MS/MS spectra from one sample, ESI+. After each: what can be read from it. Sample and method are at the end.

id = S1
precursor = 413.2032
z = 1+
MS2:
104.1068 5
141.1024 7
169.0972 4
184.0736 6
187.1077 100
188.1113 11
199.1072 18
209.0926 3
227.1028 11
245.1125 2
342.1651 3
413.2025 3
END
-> Likely formula C18H28N4O7 ([M+H]+, ion C18H29N4O7+). Class: Polypeptides. Estimated probability 0.98. RT = 358 s.
Annotated peaks: 104.1068 C5H14NO+; 141.1024 C7H13N2O+; 169.0972 C8H13N2O2+; 187.1077 C8H15N2O3+; 199.1072 C9H15N2O3+; 227.1028 C10H15N2O4+; 413.2025 precursor
Structure candidates for C18H28N4O7 [M+H]+, most likely first: CC(NC(=O)C1CCCN1C(=O)C(CCC(=O)O)NC(=O)C1CCCN1)C(=O)O (in silico) (0.20); not listed (0.80)

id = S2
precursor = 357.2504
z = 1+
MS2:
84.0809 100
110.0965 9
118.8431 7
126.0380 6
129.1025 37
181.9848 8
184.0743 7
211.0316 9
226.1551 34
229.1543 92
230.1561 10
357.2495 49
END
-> Likely formula C17H32N4O4 ([M+H]+, ion C17H33N4O4+). Estimated probability 0.99. RT = 383 s.
Annotated peaks: 84.0809 C5H10N+; 110.0965 C7H12N+; 129.1025 C6H13N2O+; 226.1551 C11H20N3O2+; 229.1543 C11H21N2O3+; 357.2495 precursor
Structure candidates for C17H32N4O4 [M+H]+, most likely first: Lys-Pro-Ile, CCC(C)C(NC(=O)C1CCCN1C(=O)C(N)CCCCN)C(=O)O (0.07); Lys-Pro-Leu, CC(C)CC(NC(=O)C1CCCN1C(=O)C(N)CCCCN)C(=O)O (0.04); not listed (0.89)

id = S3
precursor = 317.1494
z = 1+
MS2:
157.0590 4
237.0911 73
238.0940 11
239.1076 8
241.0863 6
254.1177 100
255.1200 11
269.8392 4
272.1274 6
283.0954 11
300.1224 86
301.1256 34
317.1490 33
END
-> Composition C17H21N2O4+; not identified further. Estimated probability 0.92. RT = 345 s.
Annotated peaks: 237.0911 C16H13O2+; 241.0863 C15H13O3+; 254.1177 C16H16NO2+; 272.1274 C16H18NO3+; 300.1224 C17H18NO4+; 317.1490 precursor

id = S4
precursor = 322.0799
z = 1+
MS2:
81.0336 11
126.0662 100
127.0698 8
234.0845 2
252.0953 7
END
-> Composition C12H17KN3O5+; not identified further. Another ion of the same compound would help confirm this. Estimated probability 0.92. RT = 344 s.
Annotated peaks: 81.0336 C5H5O+; 126.0662 C5H8N3O+

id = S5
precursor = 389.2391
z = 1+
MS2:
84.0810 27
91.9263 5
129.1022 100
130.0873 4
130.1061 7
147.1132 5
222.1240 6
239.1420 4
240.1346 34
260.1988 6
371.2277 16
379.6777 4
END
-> Likely formula C17H32N4O6 ([M+H]+, ion C17H33N4O6+). Class: Polypeptides. Estimated probability 0.98. RT = 381 s.
Annotated peaks: 84.0810 C5H10N+; 129.1022 C6H13N2O+; 147.1132 C6H15N2O2+; 240.1346 C11H18N3O3+; 371.2277 C17H31N4O5+
Structure candidates for C17H32N4O6 [M+H]+, most likely first: Glu-Lys-Leu, CC(C)CC(NC(=O)C(CCCCN)NC(=O)C(N)CCC(=O)O)C(=O)O (0.15); Glu-Lys-Ile, CCC(C)C(NC(=O)C(CCCCN)NC(=O)C(N)CCC(=O)O)C(=O)O (0.05); not listed (0.80)

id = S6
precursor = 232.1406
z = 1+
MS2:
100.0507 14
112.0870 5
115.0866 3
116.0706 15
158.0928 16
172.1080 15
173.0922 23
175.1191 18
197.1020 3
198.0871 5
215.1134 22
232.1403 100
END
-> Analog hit: a known compound | CCC(=O)NC(CCCN=C(N)N)C(=O)O | [M+H]+ | delta +0.9952 | +N -CH. That gives C8H17N5O3 ([M+H]+). The formula is firmer than the structure. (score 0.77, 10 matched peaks). RT = 392 s.
Annotated peaks: 112.0870 C5H10N3+; 115.0866 C5H11N2O+; 116.0706 C5H10NO2+; 158.0928 C6H12N3O2+; 172.1080 C7H14N3O2+; 173.0922 C7H13N2O3+; 175.1191 C6H15N4O2+; 215.1134 C8H15N4O3+; 232.1403 precursor

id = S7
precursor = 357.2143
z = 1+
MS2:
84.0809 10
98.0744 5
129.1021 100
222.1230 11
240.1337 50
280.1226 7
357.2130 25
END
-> Composition C16H29N4O5+; not identified further. Estimated probability 0.97. RT = 341 s.
Annotated peaks: 84.0809 C5H10N+; 129.1021 C6H13N2O+; 222.1230 C11H16N3O2+; 240.1337 C11H18N3O3+; 357.2130 precursor
Structure candidates, most likely first: Glu-Lys-Val, CC(C)C(NC(=O)C(CCCCN)NC(=O)C(N)CCC(=O)O)C(=O)O as [M+H-H2O]+ (0.17); CC(C)C(NC(=O)C(CCCCN)NC(=O)C1CCC(=O)N1)C(=O)O as [M+H]+ (in silico) (0.11); not listed (0.72)

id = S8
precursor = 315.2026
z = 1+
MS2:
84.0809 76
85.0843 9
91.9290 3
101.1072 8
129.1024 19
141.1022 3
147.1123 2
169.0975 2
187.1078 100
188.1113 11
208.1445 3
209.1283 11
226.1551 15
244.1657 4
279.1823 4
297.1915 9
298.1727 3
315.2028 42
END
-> Likely formula C14H26N4O4 ([M+H]+, ion C14H27N4O4+). Estimated probability 0.99. RT = 410 s.
Annotated peaks: 84.0809 C5H10N+; 101.1072 C5H13N2+; 129.1024 C6H13N2O+; 187.1078 C8H15N2O3+; 209.1283 C11H17N2O2+; 226.1551 C11H20N3O2+; 279.1823 C14H23N4O2+; 297.1915 C14H25N4O3+; 315.2028 precursor
Structure candidates for C14H26N4O4 [M+H]+, most likely first: Lys-Pro-Ala, CC(NC(=O)C1CCCN1C(=O)C(N)CCCCN)C(=O)O (0.38); not listed (0.62)

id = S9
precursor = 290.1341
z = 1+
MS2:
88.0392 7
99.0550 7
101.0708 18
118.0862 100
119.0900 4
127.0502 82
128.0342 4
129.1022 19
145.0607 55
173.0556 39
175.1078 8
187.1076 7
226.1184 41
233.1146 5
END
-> Likely formula C11H19N3O6 ([M+H]+, ion C11H20N3O6+). Estimated probability 0.93. RT = 335 s.
Annotated peaks: 88.0392 C3H6NO2+; 99.0550 C4H7N2O+; 101.0708 C4H9N2O+; 118.0862 C5H12NO2+; 127.0502 C5H7N2O2+; 128.0342 C5H6NO3+; 129.1022 C6H13N2O+; 145.0607 C5H9N2O3+; 173.0556 C6H9N2O4+; 175.1078 C7H15N2O3+; 187.1076 C8H15N2O3+; 226.1184 C10H16N3O3+
Structure candidates for C11H19N3O6 [M+H]+, most likely first: Gly-Asp-Val, CC(C)C(NC(=O)C(CC(=O)O)NC(=O)CN)C(=O)O (0.47); not listed (0.53)

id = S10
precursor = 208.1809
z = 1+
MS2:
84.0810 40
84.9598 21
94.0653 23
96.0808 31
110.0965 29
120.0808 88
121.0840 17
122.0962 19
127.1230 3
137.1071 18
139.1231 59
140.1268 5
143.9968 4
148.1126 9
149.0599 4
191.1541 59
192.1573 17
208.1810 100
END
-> Tentative composition C12H22N3+. Another ion of the same compound would help confirm this. Estimated probability 0.73. RT = 372 s.
Annotated peaks: 84.0810 C5H10N+; 94.0653 C6H8N+; 96.0808 C6H10N+; 110.0965 C7H12N+; 120.0808 C8H10N+; 122.0962 C8H12N+; 137.1071 C8H13N2+; 139.1231 C8H15N2+; 148.1126 C10H14N+; 191.1541 C12H19N2+; 208.1810 precursor

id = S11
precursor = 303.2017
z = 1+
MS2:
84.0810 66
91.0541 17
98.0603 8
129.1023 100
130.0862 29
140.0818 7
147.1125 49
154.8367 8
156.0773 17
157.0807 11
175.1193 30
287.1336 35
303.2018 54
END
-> Likely formula C13H26N4O4 ([M+H]+, ion C13H27N4O4+). Class: Polypeptides. Estimated probability 0.93. RT = 386 s.
Annotated peaks: 84.0810 C5H10N+; 91.0541 C7H7+; 98.0603 C5H8NO+; 129.1023 C6H13N2O+; 130.0862 C6H12NO2+; 140.0818 C6H10N3O+; 147.1125 C6H15N2O2+; 156.0773 C6H10N3O2+; 175.1193 C6H15N4O2+; 303.2018 precursor
Structure candidates for C13H26N4O4 [M+H]+, most likely first: glycylvalyllysine, CC(C)C(NC(=O)CN)C(=O)NC(CCCCN)C(=O)O (0.48); not listed (0.52)

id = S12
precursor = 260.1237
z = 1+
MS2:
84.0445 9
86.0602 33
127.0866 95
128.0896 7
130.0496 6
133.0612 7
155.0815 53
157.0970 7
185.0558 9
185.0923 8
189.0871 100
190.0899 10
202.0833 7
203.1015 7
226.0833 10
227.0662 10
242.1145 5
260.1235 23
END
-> Likely formula C10H17N3O5 ([M+H]+, ion C10H18N3O5+). Class: Carboxylic acids and derivatives. Estimated probability 0.97. RT = 350 s.
Annotated peaks: 84.0445 C4H6NO+; 86.0602 C4H8NO+; 127.0866 C6H11N2O+; 130.0496 C5H8NO3+; 133.0612 C4H9N2O3+; 155.0815 C7H11N2O2+; 157.0970 C7H13N2O2+; 185.0558 C7H9N2O4+; 185.0923 C8H13N2O3+; 189.0871 C7H13N2O4+; 260.1235 precursor
Structure candidates for C10H17N3O5 [M+H]+, most likely first: CC(N)C(=O)N1CC(O)CC1C(=O)NCC(=O)O (0.27); not listed (0.73)

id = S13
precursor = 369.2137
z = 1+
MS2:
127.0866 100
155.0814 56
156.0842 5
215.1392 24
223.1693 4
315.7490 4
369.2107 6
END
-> Likely formula C17H28N4O5 ([M+H]+, ion C17H29N4O5+). Class: Polypeptides. Estimated probability 0.99. RT = 346 s.
Annotated peaks: 127.0866 C6H11N2O+; 155.0814 C7H11N2O2+; 215.1392 C10H19N2O3+; 223.1693 C14H23O2+; 369.2107 precursor
Structure candidates for C17H28N4O5 [M+H]+, most likely first: CC(C)C(NC(=O)C1CCCN1C(=O)C1CCCN1C(=O)CN)C(=O)O (in silico) (0.19); not listed (0.81)

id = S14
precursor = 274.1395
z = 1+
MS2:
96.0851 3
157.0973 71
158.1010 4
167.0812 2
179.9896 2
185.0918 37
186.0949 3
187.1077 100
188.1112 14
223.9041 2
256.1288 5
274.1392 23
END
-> Likely formula C11H19N3O5 ([M+H]+, ion C11H20N3O5+). Estimated probability 1.00. RT = 334 s.
Annotated peaks: 157.0973 C7H13N2O2+; 185.0918 C8H13N2O3+; 187.1077 C8H15N2O3+; 256.1288 C11H18N3O4+; 274.1392 precursor
Structure candidates for C11H19N3O5 [M+H]+, most likely first: Ser-Pro-Ala, CC(NC(=O)C1CCCN1C(=O)C(N)CO)C(=O)O (0.21); not listed (0.79)

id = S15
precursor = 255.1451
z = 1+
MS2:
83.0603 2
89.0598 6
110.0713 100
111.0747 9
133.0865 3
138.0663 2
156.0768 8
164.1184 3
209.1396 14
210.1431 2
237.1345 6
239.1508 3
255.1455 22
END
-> [M+H]+ of C11H18N4O3. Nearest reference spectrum histidyl-dl-valine, CC(C)C(NC(=O)C(N)Cc1c[nH]cn1)C(=O)O; the fit is partial, so an isomer is as likely. Class: Organic acids and derivatives / Carboxylic acids and derivatives. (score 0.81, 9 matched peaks). RT = 359 s.
Annotated peaks: 83.0603 C4H7N2+; 110.0713 C5H8N3+; 138.0663 C6H8N3O+; 156.0768 C6H10N3O2+; 164.1184 C9H14N3+; 209.1396 C10H17N4O+; 237.1345 C11H17N4O2+; 255.1455 precursor

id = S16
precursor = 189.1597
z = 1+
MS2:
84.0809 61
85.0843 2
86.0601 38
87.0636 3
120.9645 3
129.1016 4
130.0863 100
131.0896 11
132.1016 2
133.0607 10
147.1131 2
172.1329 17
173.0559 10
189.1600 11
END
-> Tentative composition C9H21N2O2+. Another ion of the same compound would help confirm this. Estimated probability 0.72. RT = 347 s.
Annotated peaks: 84.0809 C5H10N+; 86.0601 C4H8NO+; 129.1016 C6H13N2O+; 130.0863 C6H12NO2+; 172.1329 C9H18NO2+; 189.1600 precursor

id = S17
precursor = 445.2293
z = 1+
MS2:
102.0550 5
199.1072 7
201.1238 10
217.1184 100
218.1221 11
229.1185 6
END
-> Likely formula C19H32N4O8 ([M+H]+, ion C19H33N4O8+). Class: Polypeptides. Estimated probability 0.99. RT = 342 s.
Annotated peaks: 102.0550 C4H8NO2+; 199.1072 C9H15N2O3+; 201.1238 C9H17N2O3+; 217.1184 C9H17N2O4+; 229.1185 C10H17N2O4+
Structure candidates for C19H32N4O8 [M+H]+, most likely first: CCC(C)C(NC(=O)C(N)CC(=O)O)C(=O)N1CCCC1C(=O)NC(C(=O)O)C(C)O (in silico) (0.07); CC(C)CC(NC(=O)C(N)CC(=O)O)C(=O)N1CCCC1C(=O)NC(C(=O)O)C(C)O (in silico) (0.05); CC(C)C(NC(=O)C(N)CCC(=O)O)C(=O)N1CCCC1C(=O)NC(C(=O)O)C(C)O (in silico) (0.03); not listed (0.85)

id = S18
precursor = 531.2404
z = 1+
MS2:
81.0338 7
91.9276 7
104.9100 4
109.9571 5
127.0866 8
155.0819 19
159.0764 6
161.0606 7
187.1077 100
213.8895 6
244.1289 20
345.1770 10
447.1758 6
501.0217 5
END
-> Likely formula C21H34N6O10 ([M+H]+, ion C21H35N6O10+). Class: Polypeptides. Estimated probability 0.93. RT = 358 s.
Annotated peaks: 81.0338 C5H5O+; 127.0866 C6H11N2O+; 155.0819 C7H11N2O2+; 159.0764 C6H11N2O3+; 161.0606 C10H9O2+; 187.1077 C8H15N2O3+; 244.1289 C10H18N3O4+; 345.1770 C14H25N4O6+

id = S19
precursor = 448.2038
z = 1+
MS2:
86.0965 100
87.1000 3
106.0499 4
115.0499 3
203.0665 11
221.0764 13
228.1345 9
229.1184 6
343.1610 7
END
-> Likely formula C17H29N5O9 ([M+H]+, ion C17H30N5O9+). Class: Polypeptides. Estimated probability 1.00. RT = 336 s.
Annotated peaks: 86.0965 C5H12N+; 203.0665 C7H11N2O5+; 221.0764 C7H13N2O6+; 228.1345 C10H18N3O3+; 229.1184 C10H17N2O4+; 343.1610 C14H23N4O6+
Structure candidates for C17H29N5O9 [M+H]+, most likely first: CC(C)CC(N)C(=O)NC(CC(N)=O)C(=O)NC(CC(=O)O)C(=O)NC(CO)C(=O)O (in silico) (0.05); CC(C)CC(NC(=O)CNC(=O)CN)C(=O)NC(CC(=O)O)C(=O)NC(CO)C(=O)O (in silico) (0.05); not listed (0.90)

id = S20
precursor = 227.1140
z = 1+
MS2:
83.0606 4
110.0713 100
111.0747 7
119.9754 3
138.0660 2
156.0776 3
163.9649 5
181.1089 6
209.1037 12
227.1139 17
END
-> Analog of Histidinyl-Isoleucine (CCC(C)C(NC(=O)C(N)Cc1c[nH]cn1)C(=O)O); mass difference -42.0470, -C3H6. That gives C9H14N4O3 ([M+H]+). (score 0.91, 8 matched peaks). RT = 377 s.
Annotated peaks: 83.0606 C4H7N2+; 110.0713 C5H8N3+; 138.0660 C6H8N3O+; 156.0776 C6H10N3O2+; 181.1089 C8H13N4O+; 209.1037 C9H13N4O2+; 227.1139 precursor

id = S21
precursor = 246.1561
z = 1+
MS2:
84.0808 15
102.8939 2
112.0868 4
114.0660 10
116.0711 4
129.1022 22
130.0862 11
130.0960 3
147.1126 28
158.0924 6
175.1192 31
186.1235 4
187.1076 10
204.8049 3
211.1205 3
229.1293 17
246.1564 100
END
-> Likely formula C9H19N5O3 ([M+H]+, ion C9H20N5O3+). Class: Carboxylic acids and derivatives. Estimated probability 0.98. RT = 389 s.
Annotated peaks: 84.0808 C5H10N+; 112.0868 C5H10N3+; 114.0660 C4H8N3O+; 116.0711 C5H10NO2+; 129.1022 C6H13N2O+; 130.0862 C6H12NO2+; 147.1126 C6H15N2O2+; 158.0924 C6H12N3O2+; 175.1192 C6H15N4O2+; 186.1235 C8H16N3O2+; 187.1076 C8H15N2O3+; 229.1293 C9H17N4O3+; 246.1564 precursor
Structure candidates for C9H19N5O3 [M+H]+, most likely first: alanylarginine, CC(N)C(=O)NC(CCCN=C(N)N)C(=O)O (0.08); Arginylalanine, CC(NC(=O)C(N)CCCNC(=N)N)C(=O)O (0.08); not listed (0.84)

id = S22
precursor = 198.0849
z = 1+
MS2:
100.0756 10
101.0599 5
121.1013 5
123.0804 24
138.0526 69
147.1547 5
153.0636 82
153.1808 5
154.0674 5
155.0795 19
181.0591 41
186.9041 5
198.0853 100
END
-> Level 2: Citrulline | C6H13N3O3 | [M+Na]+ | NC(=O)NCCCC(N)C(=O)O. Class: Organic acids and derivatives > Carboxylic acids and derivatives. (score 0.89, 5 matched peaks). RT = 333 s.
Annotated peaks: 100.0756 C5H10NO+; 138.0526 C5H9NNaO2+; 153.0636 C5H10N2NaO2+; 155.0795 C5H12N2NaO2+; 181.0591 C6H10N2NaO3+; 198.0853 precursor

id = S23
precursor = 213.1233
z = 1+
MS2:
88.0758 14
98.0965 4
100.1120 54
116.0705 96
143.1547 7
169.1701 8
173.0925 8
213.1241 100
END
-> Likely formula C10H16N2O3 ([M+H]+, ion C10H17N2O3+). Class: Carboxylic acids and derivatives. Estimated probability 0.72. RT = 351 s.
Annotated peaks: 88.0758 C4H10NO+; 98.0965 C6H12N+; 100.1120 C6H14N+; 116.0705 C5H10NO2+; 173.0925 C7H13N2O3+; 213.1241 precursor
Structure candidates for C10H16N2O3 [M+H]+, most likely first: Pro-Pro, O=C(O)C1CCCN1C(=O)C1CCCN1 (0.45); not listed (0.55)

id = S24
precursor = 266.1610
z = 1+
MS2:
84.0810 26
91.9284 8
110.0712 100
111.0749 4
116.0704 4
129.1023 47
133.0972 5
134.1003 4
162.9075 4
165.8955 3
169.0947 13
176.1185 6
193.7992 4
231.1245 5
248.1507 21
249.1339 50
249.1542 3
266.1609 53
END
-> Likely formula C12H19N5O2 ([M+H]+, ion C12H20N5O2+). Class: Carboxylic acids and derivatives. Estimated probability 0.74. RT = 382 s.
Annotated peaks: 84.0810 C5H10N+; 110.0712 C5H8N3+; 129.1023 C6H13N2O+; 133.0972 C5H13N2O2+; 176.1185 C10H14N3+; 231.1245 C12H15N4O+; 248.1507 C12H18N5O+; 249.1339 C12H17N4O2+; 266.1609 precursor
Structure candidates for C12H19N5O2 [M+H]+, most likely first: NCCCCC1NC(=O)C(Cc2cnc[nH]2)NC1=O (in silico) (0.15); not listed (0.85)

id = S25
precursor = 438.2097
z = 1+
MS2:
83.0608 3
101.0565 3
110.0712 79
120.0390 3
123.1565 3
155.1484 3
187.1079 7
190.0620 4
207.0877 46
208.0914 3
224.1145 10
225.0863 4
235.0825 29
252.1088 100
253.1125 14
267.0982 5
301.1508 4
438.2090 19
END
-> Likely formula C18H27N7O6 ([M+H]+, ion C18H28N7O6+). Class: Polypeptides. Estimated probability 0.99. RT = 403 s.
Annotated peaks: 110.0712 C5H8N3+; 187.1079 C8H15N2O3+; 207.0877 C9H11N4O2+; 224.1145 C9H14N5O2+; 225.0863 C10H13N2O4+; 235.0825 C10H11N4O3+; 252.1088 C10H14N5O3+; 267.0982 C12H15N2O5+; 301.1508 C12H21N4O5+; 438.2090 precursor
Structure candidates for C18H27N7O6 [M+H]+, most likely first: CC(NC(=O)C1CCCN1C(=O)C(CC(N)=O)NC(=O)C(N)Cc1cnc[nH]1)C(=O)O (in silico) (0.22); not listed (0.78)

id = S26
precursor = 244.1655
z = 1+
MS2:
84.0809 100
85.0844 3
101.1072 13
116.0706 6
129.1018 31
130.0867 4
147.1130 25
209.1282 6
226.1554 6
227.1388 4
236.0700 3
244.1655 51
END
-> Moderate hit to Lysylproline, NCCCCC(N)C(=O)N1CCCC1C(=O)O; C11H21N3O3 as [M+H]+. The formula is firmer than the structure. (Organic acids and derivatives > Carboxylic acids and derivatives). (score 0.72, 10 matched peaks). RT = 417 s.
Annotated peaks: 84.0809 C5H10N+; 101.1072 C5H13N2+; 116.0706 C5H10NO2+; 129.1018 C6H13N2O+; 130.0867 C6H12NO2+; 147.1130 C6H15N2O2+; 209.1282 C11H17N2O2+; 226.1554 C11H20N3O2+; 227.1388 C11H19N2O3+; 244.1655 precursor

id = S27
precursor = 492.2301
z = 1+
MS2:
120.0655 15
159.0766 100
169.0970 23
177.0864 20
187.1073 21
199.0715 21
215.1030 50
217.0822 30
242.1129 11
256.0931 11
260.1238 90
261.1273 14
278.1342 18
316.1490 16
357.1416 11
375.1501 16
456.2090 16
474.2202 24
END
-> Likely formula C19H33N5O10 ([M+H]+, ion C19H34N5O10+). Class: Polypeptides. Estimated probability 0.99. RT = 348 s.
Annotated peaks: 120.0655 C4H10NO3+; 159.0766 C6H11N2O3+; 169.0970 C8H13N2O2+; 177.0864 C6H13N2O4+; 187.1073 C8H15N2O3+; 199.0715 C8H11N2O4+; 215.1030 C9H15N2O4+; 217.0822 C8H13N2O5+; 242.1129 C10H16N3O4+; 256.0931 C10H14N3O5+; 260.1238 C10H18N3O5+; 278.1342 C10H20N3O6+; 357.1416 C16H23NO8+•; 375.1501 C14H23N4O8+; 456.2090 C19H30N5O8+; 474.2202 C19H32N5O9+
Structure candidates for C19H33N5O10 [M+H]+, most likely first: CC(C)C(N)C(=O)NC(CC(=O)O)C(=O)NC(C(=O)NCC(=O)NC(C(=O)O)C(C)O)C(C)O (in silico) (0.18); not listed (0.82)

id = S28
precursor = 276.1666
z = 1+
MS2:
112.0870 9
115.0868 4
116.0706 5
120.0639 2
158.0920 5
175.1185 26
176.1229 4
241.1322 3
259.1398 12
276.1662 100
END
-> Likely formula C10H21N5O4 ([M+H]+, ion C10H22N5O4+). Class: Carboxylic acids and derivatives. Estimated probability 0.96. RT = 382 s.
Annotated peaks: 112.0870 C5H10N3+; 115.0868 C5H11N2O+; 116.0706 C5H10NO2+; 158.0920 C6H12N3O2+; 175.1185 C6H15N4O2+; 259.1398 C10H19N4O4+; 276.1662 precursor
Structure candidates for C10H21N5O4 [M+H]+, most likely first: CC(O)C(N)C(=O)NC(CCCN=C(N)N)C(=O)O (0.27); Arginylthreonine, CC(O)C(NC(=O)C(N)CCCNC(=N)N)C(=O)O (0.07); not listed (0.66)

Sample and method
Source: Homo sapiens
Mass spectrometer: Q Exactive
Clinical group: cystic fibrosis
Extract: methanol, then water/methanol 4:1
Material: sputum
Treatment: tobramycin
Method: HILIC positive DDA Q Exactive
Dataset: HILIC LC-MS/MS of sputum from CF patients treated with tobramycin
